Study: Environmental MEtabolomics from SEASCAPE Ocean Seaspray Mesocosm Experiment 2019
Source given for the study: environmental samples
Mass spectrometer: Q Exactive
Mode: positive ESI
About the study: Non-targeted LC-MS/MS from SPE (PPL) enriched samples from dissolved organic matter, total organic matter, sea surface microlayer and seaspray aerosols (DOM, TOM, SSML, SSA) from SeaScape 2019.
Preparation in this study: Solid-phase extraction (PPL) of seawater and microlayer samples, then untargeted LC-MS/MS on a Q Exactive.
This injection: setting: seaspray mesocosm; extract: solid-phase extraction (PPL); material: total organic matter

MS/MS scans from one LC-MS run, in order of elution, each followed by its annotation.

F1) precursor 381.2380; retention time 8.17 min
83.085 (44, C6H11+), 95.085 (175, C7H11+), 105.070 (999, C8H9+), 106.073 (53), 109.101 (298, C8H13+), 116.070 (66, C5H10NO2+), 118.050 (185, C4H8NO3+), 119.085 (614, C9H11+), 120.089 (45), 130.086 (34), 131.085 (62, C10H11+), 133.101 (45, C10H13+), 145.101 (144, C11H13+), 169.101 (113, C13H13+), 171.113 (56, C8H15N2O2+), 183.117 (36), 185.132 (70, C14H17+ (loss of C6H16N2O5)), 187.148 (106, C14H19+ (loss of C6H14N2O5)), 189.123 (56, C8H17N2O3+ (loss of C12H16O2)), 196.124 (41), 201.164 (220, C15H21+ (loss of C5H12N2O5)), 211.148 (245), 229.159 (740, C16H21O+ (loss of C4H12N2O4)), 230.162 (80), 246.185 (812, C16H24NO+ (loss of C4H9NO4)), 247.189 (93), 364.296 (70), 381.238 (355, precursor)
Formula C20H32N2O5 ([M+H]+), rings plus double bonds: 6. No structure assigned.

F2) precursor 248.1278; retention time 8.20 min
72.044 (39), 88.075 (59, C4H10NO+ (loss of C10H8O2)), 105.033 (34), 120.081 (999, C8H10N+ (loss of C6H8O3)), 159.080 (34), 160.112 (51, C11H14N+ (loss of C3H4O3)), 178.122 (56, C11H16NO+ (loss of C3H2O2)), 190.122 (77, C12H16NO+ (loss of C2H2O2)), 202.123 (34), 203.070 (40, C12H11O3+ (loss of C2H7N)), 203.126 (40), 220.097 (30), 230.100 (36), 230.119 (51), 248.129 (174, precursor)
C14H18NO3+; most likely C14H17NO3 as [M+H]+. No structure assigned.
Candidates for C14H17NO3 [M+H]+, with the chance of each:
  2-(3-methylbut-2-enoylamino)-3-phenylpropanoic acid, CC(C)=CC(=O)NC(Cc1ccccc1)C(=O)O: 0.19
  something else: 0.81

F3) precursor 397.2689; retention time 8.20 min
182.154 (31), 262.217 (40), 279.243 (999, C17H31N2O+ (loss of C4H6O4)), 297.253 (349, C17H33N2O2+ (loss of C4H4O3)), 379.259 (375, C21H35N2O4+ (loss of H2O)), 397.269 (987, precursor)
Best ion formula, uncertain: C21H37N2O5+.

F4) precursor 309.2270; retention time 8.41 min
57.033 (58, C3H5O+), 59.049 (999, C3H7O+), 95.085 (40), 100.112 (42), 107.085 (32), 112.112 (38), 117.091 (269, C6H13O2+ (loss of C9H20O4)), 123.081 (31), 151.953 (44), 155.070 (32), 189.091 (32), 206.036 (69), 208.051 (30), 217.123 (42), 234.031 (204), 236.047 (57), 245.115 (39), 245.154 (31), 264.042 (110), 265.062 (60), 291.123 (44)
C15H33O6+; most likely C15H32O6 as [M+H]+. No structure assigned.
Candidates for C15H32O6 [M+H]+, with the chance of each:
  PPG (5), CC(O)COC(C)COC(C)COC(C)COC(C)CO: 0.30
  CC(O)COC(C)COCC(C)OCC(C)OCC(C)O: 0.19
  something else: 0.51

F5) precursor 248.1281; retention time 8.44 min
88.075 (221, C4H10NO+ (loss of C10H8O2)), 120.081 (980, C8H10N+ (loss of C6H8O3)), 143.085 (117, C11H11+ (loss of C3H7NO3)), 159.080 (109, C11H11O+ (loss of C3H7NO2)), 160.111 (78, C11H14N+ (loss of C3H4O3)), 161.059 (108, C10H9O2+ (loss of C4H9NO)), 161.096 (140, C11H13O+ (loss of C3H5NO2)), 162.037 (101), 178.122 (104, C11H16NO+ (loss of C3H2O2)), 188.106 (97, C12H14NO+ (loss of C2H4O2)), 202.086 (150, C12H12NO2+ (loss of C2H6O)), 202.122 (181, C13H16NO+ (loss of CH2O2)), 206.117 (89, C12H16NO2+ (loss of C2H2O)), 208.029 (87), 230.045 (155), 230.081 (104), 230.099 (125), 230.118 (232, C14H16NO2+ (loss of H2O)), 233.095 (193), 248.130 (999, precursor)
C14H18NO3+; most likely C14H17NO3 as [M+H]+. No structure assigned.

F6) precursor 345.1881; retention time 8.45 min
273.168 (783, C12H26NaO5+ (loss of C3H4O2)), 274.171 (96), 345.189 (999, precursor)
C15H30NaO7+; most likely C15H30O7 as [M+Na]+. No structure assigned.
Candidates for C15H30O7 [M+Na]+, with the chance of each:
  CC(O)COC(C)COC(C)COC(C)COCCC(=O)O: 0.22
  CC(O)COC(C)COC(C)COC(C)COC(C)C(=O)O (in silico): 0.12
  CCCCOCCOCCOCCOCCOCCC(=O)O: 0.07
  something else: 0.59

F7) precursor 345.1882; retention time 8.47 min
273.168 (775, C12H26NaO5+ (loss of C3H4O2)), 274.171 (90), 345.189 (999, precursor)
C15H30NaO7+; most likely C15H30O7 as [M+Na]+. No structure assigned.
Candidates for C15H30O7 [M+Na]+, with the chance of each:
  CC(O)COC(C)COC(C)COC(C)COCCC(=O)O: 0.22
  CC(O)COC(C)COC(C)COC(C)COC(C)C(=O)O (in silico): 0.12
  CCCCOCCOCCOCCOCCOCCC(=O)O: 0.07
  something else: 0.59

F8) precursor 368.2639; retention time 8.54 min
59.049 (278, C3H7O+), 103.075 (131, C5H11O2+), 117.091 (61, C6H13O2+), 131.070 (999, C6H11O3+), 190.159 (167, C13H20N+ (loss of C4H18O7)), 239.176 (35), 368.261 (120, precursor)
Best ion formula, uncertain: C17H38NO7+.

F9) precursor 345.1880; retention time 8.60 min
273.167 (783, C12H26NaO5+ (loss of C3H4O2)), 274.171 (100), 345.189 (999, precursor)
C15H30NaO7+; most likely C15H30O7 as [M+Na]+. No structure assigned.
Candidates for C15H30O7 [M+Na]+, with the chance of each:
  CC(O)COC(C)COC(C)COC(C)COCCC(=O)O: 0.22
  CC(O)COC(C)COC(C)COC(C)COC(C)C(=O)O (in silico): 0.12
  CCCCOCCOCCOCCOCCOCCC(=O)O: 0.07
  something else: 0.59

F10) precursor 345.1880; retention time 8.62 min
273.168 (799, C12H26NaO5+ (loss of C3H4O2)), 274.171 (98), 345.189 (999, precursor)
C15H30NaO7+; most likely C15H30O7 as [M+Na]+. No structure assigned.
Candidates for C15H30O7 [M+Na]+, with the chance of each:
  CC(O)COC(C)COC(C)COC(C)COCCC(=O)O: 0.22
  CC(O)COC(C)COC(C)COC(C)COC(C)C(=O)O (in silico): 0.12
  CCCCOCCOCCOCCOCCOCCC(=O)O: 0.07
  something else: 0.59

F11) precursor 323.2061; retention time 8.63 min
59.049 (900, C3H7O+), 85.065 (43, C5H9O+), 103.075 (237, C5H11O2+), 117.091 (42, C6H13O2+), 131.070 (999, C6H11O3+ (loss of C9H20O4)), 259.133 (34), 287.129 (32), 305.139 (35)
C15H31O7+; most likely C15H30O7 as [M+H]+. No structure assigned.
Candidates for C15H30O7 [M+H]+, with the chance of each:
  CC(O)COC(C)COC(C)COC(C)COC(C)C(=O)O (in silico): 0.16
  CC(O)COC(C)COC(C)COC(C)COCCC(=O)O: 0.03
  something else: 0.81

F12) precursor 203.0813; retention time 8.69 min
131.085 (37), 133.065 (30), 157.076 (43, C10H9N2+ (loss of CH2O2)), 159.092 (440, C10H11N2+ (loss of CO2)), 161.060 (36), 175.086 (999, C10H11N2O+ (loss of CO)), 203.083 (410, precursor)
The ion is C11H11N2O2+.

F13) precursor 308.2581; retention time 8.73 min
69.070 (999, C5H9+), 70.073 (52), 84.081 (62, C5H10N+), 86.060 (79, C4H8NO+), 87.044 (145, C4H7O2+), 98.060 (199, C5H8NO+), 102.055 (147, C4H8NO2+), 104.071 (997, C4H10NO2+), 105.074 (36), 116.071 (645, C5H10NO2+ (loss of C14H24)), 152.107 (75, C9H14NO+ (loss of C10H20O)), 156.102 (33), 166.159 (135, C11H20N+ (loss of C8H14O2)), 170.118 (934, C9H16NO2+ (loss of C10H18)), 171.121 (79), 172.133 (781, C9H18NO2+ (loss of C10H16)), 173.137 (60), 184.133 (197, C10H18NO2+ (loss of C9H16)), 238.180 (454, C14H24NO2+ (loss of C5H10)), 239.184 (59), 240.196 (841, C14H26NO2+ (loss of C5H8)), 241.199 (114), 308.259 (172, precursor)
The ion is C19H34NO2+.

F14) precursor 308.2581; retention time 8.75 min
69.070 (986, C5H9+), 70.073 (51), 84.081 (56, C5H10N+), 86.060 (77, C4H8NO+), 87.044 (136, C4H7O2+), 98.060 (175, C5H8NO+), 102.055 (157, C4H8NO2+), 104.071 (999, C4H10NO2+), 105.074 (41), 116.071 (633, C5H10NO2+ (loss of C14H24)), 152.107 (65, C9H14NO+ (loss of C10H20O)), 166.159 (138, C11H20N+ (loss of C8H14O2)), 170.118 (950, C9H16NO2+ (loss of C10H18)), 171.121 (77), 172.133 (753, C9H18NO2+ (loss of C10H16)), 173.137 (70), 184.133 (190, C10H18NO2+ (loss of C9H16)), 238.181 (443, C14H24NO2+ (loss of C5H10)), 239.184 (52), 240.196 (816, C14H26NO2+ (loss of C5H8)), 241.200 (113), 308.259 (173, precursor)
The ion is C19H34NO2+.

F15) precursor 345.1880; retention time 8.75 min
273.167 (774, C12H26NaO5+ (loss of C3H4O2)), 274.171 (83), 345.189 (999, precursor)
C15H30NaO7+; most likely C15H30O7 as [M+Na]+. No structure assigned.
Candidates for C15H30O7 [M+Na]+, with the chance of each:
  CC(O)COC(C)COC(C)COC(C)COCCC(=O)O: 0.22
  CC(O)COC(C)COC(C)COC(C)COC(C)C(=O)O (in silico): 0.12
  CCCCOCCOCCOCCOCCOCCC(=O)O: 0.07
  something else: 0.59

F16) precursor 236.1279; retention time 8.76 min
71.085 (83, C5H11+ (loss of C8H7NO3)), 88.112 (73, C5H14N+ (loss of C8H4O3)), 130.029 (36), 148.039 (775, C8H6NO2+ (loss of C5H12O)), 149.023 (999, C8H5O3+ (loss of C5H13N)), 190.032 (41), 190.121 (55), 192.057 (97), 192.102 (51, C11H14NO2+ (loss of C2H4O)), 208.133 (53, C12H18NO2+ (loss of CO)), 210.112 (111, C11H16NO3+ (loss of C2H2)), 216.057 (66), 218.082 (48), 218.117 (619, C13H16NO2+ (loss of H2O)), 220.052 (47), 224.062 (83), 236.125 (286)
C13H18NO3+; most likely C13H17NO3 as [M+H]+. No structure assigned.
Candidates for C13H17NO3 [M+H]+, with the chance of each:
  2-(2-methylbutylcarbamoyl)benzoic acid, CCC(C)CNC(=O)c1ccccc1C(=O)O: 0.19
  2-(3-methylbutylcarbamoyl)benzoic acid, CC(C)CCNC(=O)c1ccccc1C(=O)O: 0.05
  something else: 0.76

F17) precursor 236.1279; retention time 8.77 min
71.085 (102, C5H11+ (loss of C8H7NO3)), 88.112 (84, C5H14N+ (loss of C8H4O3)), 148.039 (903, C8H6NO2+ (loss of C5H12O)), 149.023 (999, C8H5O3+ (loss of C5H13N)), 190.122 (86, C12H16NO+ (loss of CH2O2)), 192.057 (100), 192.101 (43, C11H14NO2+ (loss of C2H4O)), 200.061 (41), 208.134 (62, C12H18NO2+ (loss of CO)), 210.112 (148, C11H16NO3+ (loss of C2H2)), 216.057 (86), 218.082 (58), 218.117 (698, C13H16NO2+ (loss of H2O)), 220.052 (69), 221.096 (41), 224.062 (117), 236.125 (397, precursor)
C13H18NO3+; most likely C13H17NO3 as [M+H]+. No structure assigned.
Candidates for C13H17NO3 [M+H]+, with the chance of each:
  2-(2-methylbutylcarbamoyl)benzoic acid, CCC(C)CNC(=O)c1ccccc1C(=O)O: 0.19
  2-(3-methylbutylcarbamoyl)benzoic acid, CC(C)CCNC(=O)c1ccccc1C(=O)O: 0.05
  something else: 0.76

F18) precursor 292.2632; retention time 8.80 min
69.070 (999, C5H9+), 70.065 (211, C4H8N+), 71.049 (147, C4H7O+), 84.081 (56, C5H10N+), 86.060 (69, C4H8NO+), 88.075 (395, C4H10NO+), 100.075 (413, C5H10NO+ (loss of C14H24)), 126.128 (30), 138.128 (246, C9H16N+ (loss of C10H18O)), 154.123 (628, C9H16NO+ (loss of C10H18)), 156.138 (567, C9H18NO+ (loss of C10H16)), 168.138 (145, C10H18NO+ (loss of C9H16)), 222.185 (353, C14H24NO+ (loss of C5H10)), 224.201 (598, C14H26NO+ (loss of C5H8)), 228.102 (425), 232.066 (52), 246.150 (31), 256.098 (32), 260.060 (79), 274.107 (57), 274.144 (42), 278.069 (42), 292.262 (213, precursor)
The ion is C19H34NO+.

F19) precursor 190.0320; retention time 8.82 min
148.021 (91, C8H6NS+ (loss of C2H2O)), 162.037 (150, C9H8NS+ (loss of CO)), 162.091 (6), 190.032 (999, precursor)
The ion is C10H8NOS+.
Candidates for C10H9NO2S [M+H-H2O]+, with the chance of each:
  3-(1,3-benzothiazol-2-yl)propanoic acid, O=C(O)CCc1nc2ccccc2s1: 0.30
  something else: 0.70

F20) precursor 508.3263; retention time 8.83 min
110.096 (809, C7H12N+), 416.316 (115, C26H42NO3+ (loss of C2H4O4)), 434.326 (247, C26H44NO4+ (loss of C2H2O3)), 435.258 (38), 454.295 (46, C28H40NO4+ (loss of 3 H2O)), 462.321 (33), 472.306 (384, C28H42NO5+ (loss of 2 H2O)), 473.309 (49), 490.227 (42), 490.256 (54), 490.316 (999, C28H44NO6+ (loss of H2O)), 491.320 (131), 508.328 (370, precursor)
The ion is C28H46NO7+.

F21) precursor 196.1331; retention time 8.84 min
150.091 (72, C9H12NO+ (loss of C2H6O)), 178.123 (999, C11H16NO+ (loss of H2O)), 196.133 (818, precursor)
The ion is C11H18NO2+.

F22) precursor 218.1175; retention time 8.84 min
71.085 (73, C5H11+ (loss of C8H5NO2)), 130.029 (104), 148.039 (999, C8H6NO2+ (loss of C5H10)), 218.117 (210, precursor)
The ion is C13H16NO2+.
Candidates, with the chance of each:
  2-pentylisoindole-1,3-dione, CCCCCN1C(=O)c2ccccc2C1=O as [M+H]+: 0.17
  2-(2,2-dimethylpropyl)isoindole-1,3-dione, CC(C)(C)CN1C(=O)c2ccccc2C1=O as [M+H]+: 0.05
  2-[(2S)-2-methylbutyl]isoindole-1,3-dione, CCC(C)CN1C(=O)c2ccccc2C1=O as [M+H]+: 0.05
  2-(3-methylbutyl)isoindole-1,3-dione, CC(C)CCN1C(=O)c2ccccc2C1=O as [M+H]+: 0.05
  2-(3-methylbutylcarbamoyl)benzoic acid, CC(C)CCNC(=O)c1ccccc1C(=O)O as [M+H-H2O]+: 0.03
  something else: 0.65
